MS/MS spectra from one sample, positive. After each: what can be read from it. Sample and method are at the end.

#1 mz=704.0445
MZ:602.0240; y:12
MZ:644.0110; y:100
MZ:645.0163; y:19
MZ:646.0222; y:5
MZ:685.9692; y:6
Ion C19H22ClF3N3O20+; neutral C19H21ClF3N3O20, RDBE 9; structure open. Observed at 1.7 min.
Peak assignments: 602.0240 C19H15F3NO18+; 644.0110 C18H18ClF3NO19+ (CH4N2O lost)

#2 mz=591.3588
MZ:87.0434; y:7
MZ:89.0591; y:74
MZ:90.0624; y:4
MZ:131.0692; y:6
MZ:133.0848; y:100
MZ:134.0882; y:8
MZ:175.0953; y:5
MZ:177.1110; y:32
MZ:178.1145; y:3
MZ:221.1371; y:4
Tentative composition C26H55O14+. Another ion of the same compound would help confirm this. Estimated probability 0.88. Observed at 3.6 min.
Peak assignments: 87.0434 C4H7O2+; 89.0591 C4H9O2+; 131.0692 C6H11O3+; 133.0848 C6H13O3+; 175.0953 C8H15O4+; 177.1110 C8H17O4+; 221.1371 C10H21O5+

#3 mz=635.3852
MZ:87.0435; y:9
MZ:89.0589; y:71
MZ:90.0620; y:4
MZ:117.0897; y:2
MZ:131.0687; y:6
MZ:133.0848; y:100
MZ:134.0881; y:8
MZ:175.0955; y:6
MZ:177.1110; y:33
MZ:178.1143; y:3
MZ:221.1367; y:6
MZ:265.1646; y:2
Ion formula C28H59O15+; adduct and structure open. Another ion of the same compound would help confirm this. Estimated probability 0.95. Observed at 3.7 min.
Peak assignments: 87.0435 C4H7O2+; 89.0589 C4H9O2+; 133.0848 C6H13O3+; 175.0955 C8H15O4+; 177.1110 C8H17O4+

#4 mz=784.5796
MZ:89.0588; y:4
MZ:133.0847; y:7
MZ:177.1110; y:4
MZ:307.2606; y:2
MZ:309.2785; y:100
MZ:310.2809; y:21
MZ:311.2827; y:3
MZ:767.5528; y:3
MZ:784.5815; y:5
Ion C40H82NO13+, likely [M+NH4]+ of C40H78O13; structure open. Estimated probability 0.96. Observed at 8.4 min.
Peak assignments: 309.2785 C20H37O2+; 784.5815 C40H82NO13+ (precursor)
Chance of each structure for C40H78O13 [M+NH4]+: CCCCCCCCC=CCCCCCCCC(=O)OCCOCCOCCOCCOCCOCCOCCOCCOCCOCCOCCO (in silico), p=0.20; something else, p=0.80

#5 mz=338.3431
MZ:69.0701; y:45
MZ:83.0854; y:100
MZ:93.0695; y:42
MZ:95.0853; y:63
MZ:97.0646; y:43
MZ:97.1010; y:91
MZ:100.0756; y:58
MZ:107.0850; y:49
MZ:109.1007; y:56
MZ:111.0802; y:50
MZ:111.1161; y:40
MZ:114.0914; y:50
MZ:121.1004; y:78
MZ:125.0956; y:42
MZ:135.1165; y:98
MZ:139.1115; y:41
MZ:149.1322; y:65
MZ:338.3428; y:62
Ion formula C22H44NO+; adduct and structure open. Class: Fatty Acyls. Estimated probability 1.00. Observed at 9.3 min.
Peak assignments: 69.0701 C5H9+; 83.0854 C6H11+; 93.0695 C7H9+; 95.0853 C7H11+; 97.0646 C6H9O+; 97.1010 C7H13+; 100.0756 C5H10NO+; 107.0850 C8H11+; 109.1007 C8H13+; 111.0802 C7H11O+; 111.1161 C8H15+; 114.0914 C6H12NO+; 121.1004 C9H13+; 125.0956 C8H13O+; 135.1165 C10H15+; 139.1115 C9H15O+; 149.1322 C11H17+; 338.3428 C22H44NO+ (precursor)

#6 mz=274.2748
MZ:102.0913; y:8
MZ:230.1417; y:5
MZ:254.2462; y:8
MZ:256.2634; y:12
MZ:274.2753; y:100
Ion formula C16H36NO2+; adduct and structure open. Estimated probability 0.92. Observed at 10.5 min.
Peak assignments: 102.0913 C5H12NO+; 256.2634 C16H34NO+ (H2O lost); 274.2753 C16H36NO2+ (precursor)
Chance of each structure: Palmitic acid, CCCCCCCCCCCCCCCC(=O)O as [M+NH4]+, p=0.30; Lauryldiethanolamine, CCCCCCCCCCCCN(CCO)CCO as [M+H]+, p=0.05; something else, p=0.65

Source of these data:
Source given for the study: Marine Sediment
Instrument: impact
Method: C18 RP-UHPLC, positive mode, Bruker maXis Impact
Extract: 50% methanol
Material: marine reef sediment
Study: SEED Sediment Samples Dec 2018
